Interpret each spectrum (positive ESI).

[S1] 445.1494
203.0704 100 C12H11O3+
180.0417 11 C9H8O4+•
163.0393 11 C9H7O3+
161.0237 8 C9H5O3+
195.0657 8 C10H11O4+
427.1392 8 C23H23O8+ loss of H2O
135.0444 8 C8H7O2+
223.0596 8 C11H11O5+
207.0659 7 C11H11O4+
383.1497 7 C22H23O6+ loss of CH2O3
243.1020 7 C15H15O3+
397.1289 5 C22H21O7+ loss of CH4O2
193.0501 5 C10H9O4+
229.0869 5 C14H13O3+
81.0706 5 C6H9+
107.0495 5 C7H7O+
91.0550 4 C7H7+
137.0598 4 C8H9O2+
ID: Ion C23H25O9+, likely [M+H]+ of C23H24O9; structure open. (p = 0.89). CE 27.5.

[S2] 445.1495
203.0704 100 C12H11O3+
291.0864 79 C15H15O6+
181.0497 60 C9H9O4+
245.0811 21 C14H13O4+
187.0389 12 C11H7O3+
125.0600 11 C7H9O2+
161.0233 9 C9H5O3+
151.0755 8 C9H11O2+
217.0863 7 C13H13O3+
149.0236 6 C8H5O3+
110.0366 5
179.0704 5 C10H11O3+
205.0493 5 C11H9O4+
263.0910 5 C14H15O5+
185.0598 4 C12H9O2+
201.0911 4 C13H13O2+
227.0706 4
161.0595 3
ID: Best ion formula, uncertain: C23H25O9+. (p = 0.67). CE 27.5.

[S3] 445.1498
203.0704 100 C12H11O3+
193.0498 57 C10H9O4+
395.1126 37 C22H19O7+ loss of CH6O2
133.0287 26 C8H5O2+
167.0705 22 C9H11O3+
413.1245 17 C22H21O8+ loss of CH4O
269.0809 16 C16H13O4+
137.0599 13 C8H9O2+
219.0289 12 C11H7O5+
211.0602 11 C10H11O5+
165.0548 11 C9H9O3+
109.0289 10 C6H5O2+
151.0391 10 C8H7O3+
108.0211 9
381.0970 8 C21H17O7+ loss of C2H8O2
161.0236 8 C9H5O3+
243.1020 8 C15H15O3+
241.0857 7 C15H13O3+
ID: Ion C23H25O9+, likely [M+H]+ of C23H24O9; structure open. (p = 0.95). CE 27.5.

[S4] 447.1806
203.0704 100 C12H11O3+
447.1819 97 C27H27O6+ (precursor)
159.0806 76 C11H11O+
225.0911 67 C15H13O2+
253.0860 60 C16H13O3+
187.0755 57 C12H11O2+
213.0911 45 C14H13O2+
243.1017 40 C15H15O3+
229.0860 36 C14H13O3+
429.1698 30 C27H25O5+ loss of H2O
241.0861 28 C15H13O3+
145.0649 25 C10H9O+
227.0705 24 C14H11O3+
189.0912 22 C12H13O2+
415.1541 19 C26H23O5+ loss of CH4O
188.0832 17 C12H12O2+•
259.0964 17 C15H15O4+
95.0135 17 C5H3O2+
ID: Ion formula C27H27O6+; adduct and structure open. (p = 0.96). CE 27.5.

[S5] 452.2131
109.1016 100 C8H13+
85.0291 51 C4H5O2+
69.0708 49 C5H9+
169.1227 32 C10H17O2+
187.1327 29 C10H19O3+
105.0188 27 C3H5O4+
127.0392 24 C6H7O3+
69.0343 24 C4H5O+
87.0083 24 C3H3O3+
127.1120 24 C8H15O+
109.0289 17 C6H5O2+
97.0291 17 C5H5O2+
81.0342 15 C5H5O+
123.1171 14 C9H15+
151.1120 14 C10H15O+
107.0861 13 C8H11+
67.0549 12 C5H7+
81.0705 10 C6H9+
ID: Ion C19H34NO11+, likely [M+NH4]+ of C19H30O11; structure open. (p = 0.97). CE 27.5.

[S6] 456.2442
145.1225 100 C8H17O2+
109.1016 63 C8H13+
127.1120 46 C8H15O+
69.0343 17 C4H5O+
85.0291 16 C4H5O2+
115.0396 13 C5H7O3+
97.0291 12 C5H5O2+
133.0496 12 C5H9O4+
83.0863 10 C6H11+
67.0551 9 C5H7+
57.0344 8 C3H5O+
87.0449 8 C4H7O2+
73.0293 6 C3H5O2+
127.0396 6 C6H7O3+
69.0707 5 C5H9+
69.9231 5
71.0498 5 C4H7O+
86.0970 4
ID: Ion C19H38NO11+, likely [M+NH4]+ of C19H34O11; structure open. Likely class: Fatty Acyls. (p = 0.98). CE 27.5.

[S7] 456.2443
59.0500 100 C3H7O+
191.1643 51 C10H23O3+
115.1122 30 C7H15O+
85.0291 18 C4H5O2+
57.0708 14 C4H9+
69.0343 8 C4H5O+
87.0084 7 C3H3O3+
127.0395 7 C6H7O3+
97.0290 7 C5H5O2+
105.0188 6 C3H5O4+
81.0340 6 C5H5O+
173.1534 6 C10H21O2+
109.0288 5 C6H5O2+
145.0496 4
81.0705 3
105.0704 3
55.0550 2
159.0299 2
ID: Ion C19H38NO11+, likely [M+NH4]+ of C19H34O11; structure open. Likely class: Fatty Acyls. (p = 0.98). CE 27.5.

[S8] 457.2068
133.1014 100 C10H13+
191.1432 87 C13H19O+
173.1327 82 C13H17+
109.0653 60 C7H9O+
149.0963 56 C10H13O+
147.0442 54 C9H7O2+
105.0703 37 C8H9+
81.0706 35 C6H9+
85.0292 30 C4H5O2+
127.0392 29 C6H7O3+
131.0858 27 C10H11+
209.1542 27 C13H21O2+
91.0549 24 C7H7+
69.0343 24 C4H5O+
81.0343 20 C5H5O+
145.1014 17 C11H13+
93.0702 16 C7H9+
121.1018 16 C9H13+
ID: Ion formula C22H33O10+; adduct and structure open. (p = 1.00). CE 27.5.

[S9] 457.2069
127.0392 100 C6H7O3+
109.0653 69 C7H9O+
81.0706 55 C6H9+
85.0291 52 C4H5O2+
109.0289 47 C6H5O2+
81.0342 44 C5H5O+
191.1431 37 C13H19O+
69.0343 35 C4H5O+
209.1538 35 C13H21O2+
109.1016 25 C8H13+
325.0717 22
83.0498 21 C5H7O+
97.0291 19 C5H5O2+
121.1016 19 C9H13+
107.0860 18 C8H11+
87.0082 18 C3H3O3+
79.0549 18 C6H7+
99.0447 17 C5H7O2+
ID: Ion formula C22H33O10+; adduct and structure open. (p = 0.99). CE 27.5.

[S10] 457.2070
85.0291 100 C4H5O2+
181.1225 84 C11H17O2+
69.0343 68 C4H5O+
81.0342 64 C5H5O+
83.0499 61 C5H7O+
127.0392 59 C6H7O3+
139.1118 53 C9H15O+
109.0288 50 C6H5O2+
87.0083 49 C3H3O3+
83.0863 43 C6H11+
55.0551 42 C4H7+
189.0393 42 C7H9O6+
97.0290 40 C5H5O2+
209.1539 34 C13H21O2+
107.0860 33 C8H11+
191.1433 33 C13H19O+
55.0187 32 C3H3O+
149.0964 32 C10H13O+
ID: Ion formula C22H33O10+; adduct and structure open. (p = 0.99). CE 27.5.

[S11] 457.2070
191.1431 100 C13H19O+
151.1119 78 C10H15O+
209.1539 78 C13H21O2+
133.1013 49 C10H13+
121.1015 41 C9H13+
107.0860 40 C8H11+
173.1327 39 C13H17+
95.0861 30 C7H11+
69.0344 22 C4H5O+
109.0653 21 C7H9O+
109.1016 21 C8H13+
149.1325 20 C11H17+
135.0806 20 C9H11O+
85.0291 19 C4H5O2+
163.1481 18 C12H19+
105.0703 15 C8H9+
131.0857 15 C10H11+
125.0962 15 C8H13O+
ID: Ion formula C22H33O10+; adduct and structure open. (p = 0.95). CE 27.5.

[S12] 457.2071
191.1433 100 C13H19O+
209.1537 85 C13H21O2+
69.0343 50 C4H5O+
289.0535 35
173.1327 19 C13H17+
125.0964 19 C8H13O+
85.0291 18 C4H5O2+
107.0859 16 C8H11+
135.0806 14 C9H11O+
95.0862 12 C7H11+
127.0393 12 C6H7O3+
149.0960 11 C10H13O+
121.1016 10 C9H13+
97.0291 10 C5H5O2+
135.1169 9 C10H15+
133.1012 9 C10H13+
81.0704 8 C6H9+
81.0343 8 C5H5O+
ID: Ion C22H33O10+, likely [M+H]+ of C22H32O10; structure open. (p = 0.92). CE 27.5.
Candidates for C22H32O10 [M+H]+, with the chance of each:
CC1=CC(=O)CC(C)(C)C1C=CC(C)OC1OC(COC(=O)CC(=O)O)C(O)C(O)C1O (in silico) 14%
not listed 86%

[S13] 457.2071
209.1538 100 C13H21O2+
133.1014 39 C10H13+
165.1276 33 C11H17O+
173.1329 26 C13H17+
191.1432 22 C13H19O+
151.1118 18 C10H15O+
137.0963 18 C9H13O+
85.0291 17 C4H5O2+
69.0343 14 C4H5O+
105.0704 14 C8H9+
121.1014 14 C9H13+
127.0393 12 C6H7O3+
131.0859 11 C10H11+
81.0341 10 C5H5O+
107.0861 10 C8H11+
87.0085 8 C3H3O3+
109.0291 8 C6H5O2+
149.1324 8 C11H17+
ID: Ion formula C22H33O10+; adduct and structure open. (p = 0.99). CE 27.5.

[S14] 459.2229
99.0810 100 C6H11O+
211.1694 85 C13H23O2+
109.1016 42 C8H13+
135.1170 42 C10H15+
193.1589 41 C13H21O+
85.0291 37 C4H5O2+
95.0861 29 C7H11+
155.1068 27 C9H15O2+
127.0392 25 C6H7O3+
69.0343 23 C4H5O+
93.0705 20 C7H9+
107.0860 19 C8H11+
81.0342 18 C5H5O+
109.0289 17 C6H5O2+
87.0083 15 C3H3O3+
119.0859 15 C9H11+
137.0963 15 C9H13O+
175.1484 14 C13H19+
ID: Ion formula C22H35O10+; adduct and structure open. (p = 0.96). CE 27.5.

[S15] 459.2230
175.1484 100 C13H19+
133.1014 68 C10H13+
119.0859 45 C9H11+
95.0861 14 C7H11+
107.0860 13 C8H11+
135.1169 12 C10H15+
105.0705 12 C8H9+
81.0706 11 C6H9+
193.1595 11 C13H21O+
85.0290 9 C4H5O2+
93.0706 8 C7H9+
127.0392 7 C6H7O3+
69.0343 7 C4H5O+
87.0083 5 C3H3O3+
91.0548 5 C7H7+
211.1695 5 C13H23O2+
81.0342 4 C5H5O+
105.0188 4 C3H5O4+
ID: Ion formula C22H35O10+; adduct and structure open. (p = 0.99). CE 27.5.

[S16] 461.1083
299.0555 100 C16H11O6+
241.0498 25 C14H9O4+
269.0447 24 C15H9O5+
213.0554 4
300.0581 2
123.0079 2
131.0494 2
199.0392 2
284.0682 1
85.0290 1
81.0706 1
69.0343 1
95.0863 1
105.0701 1
ID: Ion C22H21O11+, likely [M+H]+ of C22H20O11; structure open. Likely class: Isoflavonoids. (p = 0.99). CE 27.5.

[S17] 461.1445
299.0916 100 C17H15O5+
284.0681 49 C16H12O5+•
300.0949 3
256.0734 3
239.0703 2
152.0104 2
161.0603 1
241.0491 1
243.1018 1
269.0449 1
285.0716 1
81.0707 1
253.0499 1
211.0761 1
255.0651 1
ID: Ion C23H25O10+, likely [M+H]+ of C23H24O10; structure open. Likely class: Isoflavonoids. (p = 0.95). CE 27.5.
Candidates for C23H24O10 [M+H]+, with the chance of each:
6,4'-Dimethoxyisoflavone-7-glucoside, COc1ccc(-c2coc3cc(OC4OC(CO)C(O)C(O)C4O)c(OC)cc3c2=O)cc1 10%
not listed 90%

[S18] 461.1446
299.0916 100 C17H15O5+
284.0681 16 C16H12O5+•
256.0732 6
243.1019 4
239.0704 3
300.0951 2
211.0757 2
184.0369 2
283.0604 1
183.0809 1
227.0704 1
267.0654 1
ID: Ion C23H25O10+, likely [M+H]+ of C23H24O10; structure open. Likely class: Isoflavonoids. (p = 0.96). CE 27.5.
Candidates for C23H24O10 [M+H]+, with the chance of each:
6,4'-Dimethoxyisoflavone-7-glucoside, COc1ccc(-c2coc3cc(OC4OC(CO)C(O)C(O)C4O)c(OC)cc3c2=O)cc1 10%
not listed 90%

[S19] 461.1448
299.0917 100 C17H15O5+
284.0682 17 C16H12O5+•
256.0734 7
243.1020 4 C15H15O3+
239.0706 3
300.0951 3
184.0368 2
211.0758 2
283.0610 2
227.0705 1
183.0808 1
267.0655 1
228.0786 1
241.0498 1
ID: Ion C23H25O10+, likely [M+H]+ of C23H24O10; structure open. (p = 0.95). CE 27.5.
Candidates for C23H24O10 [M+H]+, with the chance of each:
6,4'-Dimethoxyisoflavone-7-glucoside, COc1ccc(-c2coc3cc(OC4OC(CO)C(O)C(O)C4O)c(OC)cc3c2=O)cc1 10%
not listed 90%

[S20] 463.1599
285.0758 100 C16H13O5+
219.0653 87 C12H11O4+
431.1341 75 C22H23O9+ loss of CH4O
165.0183 69 C8H5O4+
189.0181 45
177.0547 42 C10H9O3+
195.0652 41 C10H11O4+
255.0652 40 C15H11O4+
151.0754 32 C9H11O2+
135.0442 30 C8H7O2+
107.0495 27 C7H7O+
239.0544 27 C11H11O6+
163.0390 24 C9H7O3+
399.1078 24 C21H19O8+ loss of C2H8O2
381.0979 23 C21H17O7+ loss of C2H10O3
133.0284 22 C8H5O2+
137.0599 21 C8H9O2+
75.0448 19 C3H7O2+
ID: Best ion formula, uncertain: C23H27O10+. (p = 0.83). CE 27.5.

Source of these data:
Study organism: Amorpha fruticosa
Mass spectrometer: Q Exactive
Study: Reference metabolome of Amorpha fruticosa, several tissues, redundant spectra removed
